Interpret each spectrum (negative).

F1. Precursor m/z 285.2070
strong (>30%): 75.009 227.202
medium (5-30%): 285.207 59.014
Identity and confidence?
The ion is C16H29O4-. Energy setting: 27.5.
Annotated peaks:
- 59.014: C2H3O2-
- 75.009: C2H3O3-
- 227.202: C14H27O2- (C2H2O2 lost)
- 285.207: C16H29O4- (precursor)

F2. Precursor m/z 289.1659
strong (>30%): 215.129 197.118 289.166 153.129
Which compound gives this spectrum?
The ion is C14H25O6-. Energy setting: 27.5.
Annotated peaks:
- 153.129: C10H17O- (C4H8O5 lost)
- 197.118: C11H17O3- (C3H8O3 lost)
- 215.129: C11H19O4- (C3H6O2 lost)
- 289.166: C14H25O6- (precursor)

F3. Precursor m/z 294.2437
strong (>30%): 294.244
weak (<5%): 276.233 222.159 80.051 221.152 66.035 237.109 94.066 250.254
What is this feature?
The ion is C18H32NO2-. Energy setting: 27.5.
Annotated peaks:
- 66.035: C4H4N-
- 80.051: C5H6N-
- 94.066: C6H8N-
- 250.254: C17H32N- (CO2 lost)
- 276.233: C18H30NO- (H2O lost)
- 294.244: C18H32NO2- (precursor)

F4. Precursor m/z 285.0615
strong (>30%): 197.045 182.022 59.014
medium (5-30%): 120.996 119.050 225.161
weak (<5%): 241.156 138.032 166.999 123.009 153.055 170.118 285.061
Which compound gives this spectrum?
C12H13O8-; most likely C12H14O8 as [M-H]-. No structure assigned. Energy setting: 27.5.
Annotated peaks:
- 59.014: C2H3O2-
- 119.050: C8H7O- (C4H6O7 lost)
- 182.022: C8H6O5-•
- 197.045: C9H9O5- (C3H4O3 lost)
- 285.061: C12H13O8- (precursor)
Structure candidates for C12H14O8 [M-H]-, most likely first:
- 4-ethylperoxycarbonyloxy-3,5-dimethoxybenzoic acid, CCOOC(=O)Oc1c(OC)cc(C(=O)O)cc1OC, p=39%
- other, p=61%

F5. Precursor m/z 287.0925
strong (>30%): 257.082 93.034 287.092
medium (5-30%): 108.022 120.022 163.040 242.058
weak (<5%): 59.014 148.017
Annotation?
C16H15O5-; most likely C16H16O5 as [M-H]-. No structure assigned. Energy setting: 27.5.
Annotated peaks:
- 59.014: C2H3O2-
- 93.034: C6H5O- (C10H10O4 lost)
- 108.022: C6H4O2-•
- 120.022: C7H4O2-•
- 163.040: C9H7O3- (C7H8O2 lost)
- 257.082: C15H13O4- (CH2O lost)
- 287.092: C16H15O5- (precursor)

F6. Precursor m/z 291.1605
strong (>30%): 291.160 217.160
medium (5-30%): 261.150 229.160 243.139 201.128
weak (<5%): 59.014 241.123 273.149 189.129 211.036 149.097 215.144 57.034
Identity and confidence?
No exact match. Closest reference: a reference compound, CC1C(=O)CC2C3CCC(C(=O)O)C12CC3(C)CO ([M-H]- 265.1445), shifted by +26.0157 (+C2H2). Formula C17H24O4, [M-H]-. The link is tentative. Energy setting: 27.5.
Annotated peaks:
- 59.014: C2H3O2-
- 189.129: C13H17O- (C4H6O3 lost)
- 201.128: C14H17O- (C3H6O3 lost)
- 215.144: C15H19O- (C2H4O3 lost)
- 217.160: C15H21O- (C2H2O3 lost)
- 229.160: C16H21O- (CH2O3 lost)
- 261.150: C16H21O3- (CH2O lost)
- 291.160: C17H23O4- (precursor)

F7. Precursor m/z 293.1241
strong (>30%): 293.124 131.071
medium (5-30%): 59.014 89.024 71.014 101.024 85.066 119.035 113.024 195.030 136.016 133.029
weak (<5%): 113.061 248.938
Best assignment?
C12H21O8-; most likely C12H22O8 as [M-H]-. No structure assigned. Energy setting: 27.5.
Annotated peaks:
- 59.014: C2H3O2-
- 71.014: C3H3O2-
- 85.066: C5H9O-
- 89.024: C3H5O3-
- 101.024: C4H5O3- (C8H16O5 lost)
- 113.024: C5H5O3- (C7H16O5 lost)
- 113.061: C6H9O2- (C6H12O6 lost)
- 119.035: C4H7O4- (C8H14O4 lost)
- 131.071: C6H11O3- (C6H10O5 lost)
- 133.029: C8H5O2- (C4H16O6 lost)
- 195.030: C9H7O5- (C3H14O3 lost)
- 293.124: C12H21O8- (precursor)

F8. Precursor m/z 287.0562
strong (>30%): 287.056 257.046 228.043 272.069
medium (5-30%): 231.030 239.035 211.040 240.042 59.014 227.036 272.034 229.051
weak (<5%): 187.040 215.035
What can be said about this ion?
C15H11O6-; most likely C15H12O6 as [M-H]-. No structure assigned. Energy setting: 27.5.
Annotated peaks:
- 59.014: C2H3O2-
- 187.040: C11H7O3- (C4H4O3 lost)
- 211.040: C13H7O3- (C2H4O3 lost)
- 215.035: C12H7O4- (C3H4O2 lost)
- 227.036: C13H7O4- (C2H4O2 lost)
- 228.043: C13H8O4-•
- 229.051: C13H9O4- (C2H2O2 lost)
- 231.030: C12H7O5- (C3H4O lost)
- 240.042: C14H8O4-•
- 257.046: C14H9O5- (CH2O lost)
- 287.056: C15H11O6- (precursor)

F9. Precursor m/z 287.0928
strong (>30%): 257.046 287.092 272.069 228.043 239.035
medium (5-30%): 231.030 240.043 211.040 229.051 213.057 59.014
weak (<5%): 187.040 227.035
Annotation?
C16H15O5-; most likely C16H16O5 as [M-H]-. No structure assigned. Energy setting: 27.5.
Annotated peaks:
- 59.014: C2H3O2-
- 187.040: C11H7O3- (C5H8O2 lost)
- 211.040: C13H7O3- (C3H8O2 lost)
- 213.057: C13H9O3- (C3H6O2 lost)
- 228.043: C13H8O4-•
- 229.051: C13H9O4- (C3H6O lost)
- 231.030: C12H7O5- (C4H8 lost)
- 240.043: C14H8O4-•
- 257.046: C14H9O5- (C2H6 lost)
- 272.069: C15H12O5-•
- 287.092: C16H15O5- (precursor)

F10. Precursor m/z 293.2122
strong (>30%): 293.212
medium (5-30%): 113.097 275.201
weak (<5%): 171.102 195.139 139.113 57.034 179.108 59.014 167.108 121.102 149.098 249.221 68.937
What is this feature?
Level 3: C18H30O3 | [M-H]- | FA 18:3;O or isomer. (fatty acid). Energy setting: 27.5.
Annotated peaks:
- 57.034: C3H5O-
- 59.014: C2H3O2-
- 113.097: C7H13O- (C11H16O2 lost)
- 139.113: C9H15O- (C9H14O2 lost)
- 167.108: C10H15O2- (C8H14O lost)
- 179.108: C11H15O2- (C7H14O lost)
- 195.139: C12H19O2- (C6H10O lost)
- 275.201: C18H27O2- (H2O lost)
- 293.212: C18H29O3- (precursor)

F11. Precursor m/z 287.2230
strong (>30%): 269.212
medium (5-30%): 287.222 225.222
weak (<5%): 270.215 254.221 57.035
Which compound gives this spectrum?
The ion is C16H31O4-. Likely class: Fatty Acyls. Energy setting: 27.5.
Annotated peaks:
- 225.222: C15H29O- (CH2O3 lost)
- 269.212: C16H29O3- (H2O lost)
- 287.222: C16H31O4- (precursor)

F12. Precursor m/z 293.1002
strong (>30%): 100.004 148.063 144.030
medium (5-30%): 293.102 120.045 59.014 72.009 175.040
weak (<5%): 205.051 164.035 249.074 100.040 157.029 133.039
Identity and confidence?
The ion is C11H13N6O4-. Energy setting: 27.5.
Annotated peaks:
- 59.014: C2H3O2-
- 72.009: C2H2NO2-
- 100.004: C3H2NO3- (C8H11N5O lost)
- 100.040: C4H6NO2- (C7H7N5O2 lost)
- 120.045: C7H6NO- (C4H7N5O3 lost)
- 144.030: C5H6NO4- (C6H7N5 lost)
- 148.063: C6H6N5- (C5H7NO4 lost)
- 164.035: C8H6NO3- (C3H7N5O lost)
- 249.074: C9H9N6O3- (C2H4O lost)
- 293.102: C11H13N6O4- (precursor)

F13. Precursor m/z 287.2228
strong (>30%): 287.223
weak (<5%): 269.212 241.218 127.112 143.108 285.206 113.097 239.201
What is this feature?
The ion is C16H31O4-. Likely class: Fatty Acyls. Energy setting: 27.5.
Annotated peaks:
- 113.097: C7H13O- (C9H18O3 lost)
- 127.112: C8H15O- (C8H16O3 lost)
- 143.108: C8H15O2- (C8H16O2 lost)
- 239.201: C15H27O2- (CH4O2 lost)
- 241.218: C15H29O2- (CH2O2 lost)
- 269.212: C16H29O3- (H2O lost)
- 287.223: C16H31O4- (precursor)

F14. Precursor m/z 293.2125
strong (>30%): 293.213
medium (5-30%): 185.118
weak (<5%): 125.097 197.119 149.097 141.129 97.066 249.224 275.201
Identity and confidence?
[M-H]- of FA 18:3;O, C18H30O3; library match, given at the level the spectrum supports. Class: fatty acid. Energy setting: 27.5.
Annotated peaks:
- 125.097: C8H13O- (C10H16O2 lost)
- 141.129: C9H17O- (C9H12O2 lost)
- 149.097: C10H13O- (C8H16O2 lost)
- 185.118: C10H17O3- (C8H12 lost)
- 197.119: C11H17O3- (C7H12 lost)
- 275.201: C18H27O2- (H2O lost)
- 293.213: C18H29O3- (precursor)

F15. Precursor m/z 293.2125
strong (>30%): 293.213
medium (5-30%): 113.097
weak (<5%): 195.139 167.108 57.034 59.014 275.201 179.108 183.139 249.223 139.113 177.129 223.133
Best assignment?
Tentative: FA 18:3;O (C18H30O3, [M-H]-). Class: fatty acid. Energy setting: 27.5.
Annotated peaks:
- 57.034: C3H5O-
- 59.014: C2H3O2-
- 113.097: C7H13O- (C11H16O2 lost)
- 139.113: C9H15O- (C9H14O2 lost)
- 167.108: C10H15O2- (C8H14O lost)
- 177.129: C12H17O- (C6H12O2 lost)
- 179.108: C11H15O2- (C7H14O lost)
- 195.139: C12H19O2- (C6H10O lost)
- 249.223: C17H29O- (CO2 lost)
- 275.201: C18H27O2- (H2O lost)
- 293.213: C18H29O3- (precursor)

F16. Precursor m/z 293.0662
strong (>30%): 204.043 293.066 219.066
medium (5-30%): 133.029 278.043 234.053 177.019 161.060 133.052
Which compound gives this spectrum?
C14H13O7-; most likely C14H14O7 as [M-H]-. No structure assigned. Energy setting: 27.5.
Annotated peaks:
- 133.029: C8H5O2- (C6H8O5 lost)
- 161.060: C10H9O2- (C4H4O5 lost)
- 177.019: C9H5O4- (C5H8O3 lost)
- 204.043: C11H8O4-•
- 219.066: C12H11O4- (C2H2O3 lost)
- 278.043: C13H10O7-•
- 293.066: C14H13O7- (precursor)

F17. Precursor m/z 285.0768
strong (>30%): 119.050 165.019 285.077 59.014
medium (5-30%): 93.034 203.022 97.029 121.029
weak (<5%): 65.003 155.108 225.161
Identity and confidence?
The ion is C16H13O5-. Energy setting: 27.5.
Annotated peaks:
- 59.014: C2H3O2-
- 93.034: C6H5O- (C10H8O4 lost)
- 97.029: C5H5O2- (C11H8O3 lost)
- 119.050: C8H7O- (C8H6O4 lost)
- 121.029: C7H5O2- (C9H8O3 lost)
- 165.019: C8H5O4- (C8H8O lost)
- 285.077: C16H13O5- (precursor)

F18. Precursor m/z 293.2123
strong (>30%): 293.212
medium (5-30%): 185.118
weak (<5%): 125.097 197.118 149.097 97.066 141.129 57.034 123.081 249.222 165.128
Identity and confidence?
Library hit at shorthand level: FA 18:3;O | C18H30O3 | [M-H]-. Class: fatty acid. Energy setting: 27.5.
Annotated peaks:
- 125.097: C8H13O- (C10H16O2 lost)
- 141.129: C9H17O- (C9H12O2 lost)
- 149.097: C10H13O- (C8H16O2 lost)
- 185.118: C10H17O3- (C8H12 lost)
- 197.118: C11H17O3- (C7H12 lost)
- 249.222: C17H29O- (CO2 lost)
- 293.212: C18H29O3- (precursor)

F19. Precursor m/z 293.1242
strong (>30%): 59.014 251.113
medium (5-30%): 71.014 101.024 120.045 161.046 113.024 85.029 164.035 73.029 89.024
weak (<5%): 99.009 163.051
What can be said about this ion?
C12H21O8-; most likely C12H22O8 as [M-H]-. No structure assigned. Energy setting: 27.5.
Annotated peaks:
- 59.014: C2H3O2-
- 71.014: C3H3O2-
- 73.029: C3H5O2-
- 85.029: C4H5O2-
- 89.024: C3H5O3-
- 101.024: C4H5O3- (C8H16O5 lost)
- 113.024: C5H5O3- (C7H16O5 lost)
- 161.046: C6H9O5- (C6H12O3 lost)
- 251.113: C10H19O7- (C2H2O lost)

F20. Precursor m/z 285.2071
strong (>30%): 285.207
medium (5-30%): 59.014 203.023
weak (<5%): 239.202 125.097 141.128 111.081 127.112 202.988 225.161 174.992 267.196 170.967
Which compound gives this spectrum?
The ion is C16H29O4-. Energy setting: 27.5.
Annotated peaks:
- 59.014: C2H3O2-
- 111.081: C7H11O- (C9H18O3 lost)
- 125.097: C8H13O- (C8H16O3 lost)
- 127.112: C8H15O- (C8H14O3 lost)
- 141.128: C9H17O- (C7H12O3 lost)
- 239.202: C15H27O2- (CH2O2 lost)
- 285.207: C16H29O4- (precursor)

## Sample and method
Organism listed for the study: Oryza sativa
MS platform: Q Exactive
Title: Reference metabolome of Oryza sativa, several tissues, redundant spectra removed
